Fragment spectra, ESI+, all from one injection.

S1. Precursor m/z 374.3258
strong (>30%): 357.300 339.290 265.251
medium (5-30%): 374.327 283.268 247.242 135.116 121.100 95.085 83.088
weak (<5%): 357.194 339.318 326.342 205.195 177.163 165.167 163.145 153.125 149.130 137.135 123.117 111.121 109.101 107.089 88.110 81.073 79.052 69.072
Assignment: Lipid MG 18:1 (C21H40O4, [M+NH4]+); chains and positions are not fixed. Confidence 0.90. RT 2.9 min.
Peaks: 374.327 C21H44NO4+ (precursor); 357.300 C21H41O4+; 339.290 C21H39O3+; 247.242 C18H31+; 121.100 C9H13+; 109.101 C8H13+; 95.085 C7H11+

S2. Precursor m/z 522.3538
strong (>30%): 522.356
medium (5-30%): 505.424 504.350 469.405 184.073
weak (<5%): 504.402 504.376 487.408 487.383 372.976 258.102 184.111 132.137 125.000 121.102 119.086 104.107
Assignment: Level 3: LPC 18:1 | C26H52NO7P | [M+H]+. RT 2.9 min.
Peaks: 522.356 C26H53NO7P+ (precursor); 184.111 C6H19NO3P+; 184.073 C5H15NO4P+; 125.000 C2H6O4P+; 104.107 C5H14NO+

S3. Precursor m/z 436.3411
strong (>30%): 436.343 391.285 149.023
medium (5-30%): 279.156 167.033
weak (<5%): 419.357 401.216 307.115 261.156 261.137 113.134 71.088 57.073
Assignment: Ion C26H46NO4+, likely [M+NH4]+ of C26H42O4; structure open. Likely class: Benzene and substituted derivatives. Confidence 0.94. RT 3.7 min.
Peaks: 436.343 C26H46NO4+ (precursor); 391.285 C24H39O4+; 167.033 C8H7O4+; 149.023 C8H5O3+

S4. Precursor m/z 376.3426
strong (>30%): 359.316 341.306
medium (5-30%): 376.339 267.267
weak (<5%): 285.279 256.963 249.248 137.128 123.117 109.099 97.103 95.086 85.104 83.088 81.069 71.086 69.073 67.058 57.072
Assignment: Ion C21H46NO4+, likely [M+NH4]+ of C21H42O4; structure open. Likely class: Glycerolipids. Confidence 1.00. RT 3.7 min.
Peaks: 376.339 C21H46NO4+ (precursor); 359.316 C21H43O4+; 341.306 C21H41O3+; 285.279 C18H37O2+; 71.086 C5H11+

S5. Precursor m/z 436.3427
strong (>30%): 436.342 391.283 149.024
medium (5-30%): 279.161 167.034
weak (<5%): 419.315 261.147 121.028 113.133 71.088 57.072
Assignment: Ion C26H46NO4+, likely [M+NH4]+ of C26H42O4; structure open. Likely class: Benzene and substituted derivatives. Confidence 0.94. RT 4.1 min.
Peaks: 436.342 C26H46NO4+ (precursor); 391.283 C24H39O4+; 167.034 C8H7O4+; 149.024 C8H5O3+; 113.133 C8H17+

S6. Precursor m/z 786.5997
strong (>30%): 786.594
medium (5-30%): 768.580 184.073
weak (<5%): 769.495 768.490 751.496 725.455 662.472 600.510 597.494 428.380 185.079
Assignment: [M+H]+ of PC 36:2, C44H84NO8P (rule-based lipid annotation). RT 5.0 min.
Peaks: 786.594 C44H85NO8P+ (precursor); 184.073 C5H15NO4P+

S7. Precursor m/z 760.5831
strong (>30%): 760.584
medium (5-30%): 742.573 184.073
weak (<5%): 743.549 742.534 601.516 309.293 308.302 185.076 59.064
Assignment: PC 34:1, C42H82NO8P, [M+H]+; phosphatidylcholine by its class-specific fragments. RT 5.1 min.
Peaks: 760.584 C42H83NO8P+ (precursor); 742.573 C42H81NO7P+; 184.073 C5H15NO4P+

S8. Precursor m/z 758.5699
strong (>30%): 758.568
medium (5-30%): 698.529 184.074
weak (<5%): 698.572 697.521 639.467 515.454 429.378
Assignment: Fragments are those of a phosphatidylcholine. Mass fits PC 34:2, C42H80NO8P, as [M+H]+. RT 5.2 min.
Peaks: 758.568 C42H81NO8P+ (precursor); 184.074 C5H15NO4P+

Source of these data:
Study design: Mice fed a 5% ethanol diet for 10 days were injected with adenovirus expressing shRNA against Bmal1 or a control shRNA (Lacz) to test how Bmal1 knockdown affects liver metabolism. Liver tissue from each group was pooled. Pooled plasma, lipid standards and pooled experiment samples served as QC and standards.
Sample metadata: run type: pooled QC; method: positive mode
Project: Metabolomics Workbench ST000674 - GNPS - Bmal1-ethanol based diet and liver injury
Tags: Metabolomics Workbench, ST000674, MS analysis
Accession: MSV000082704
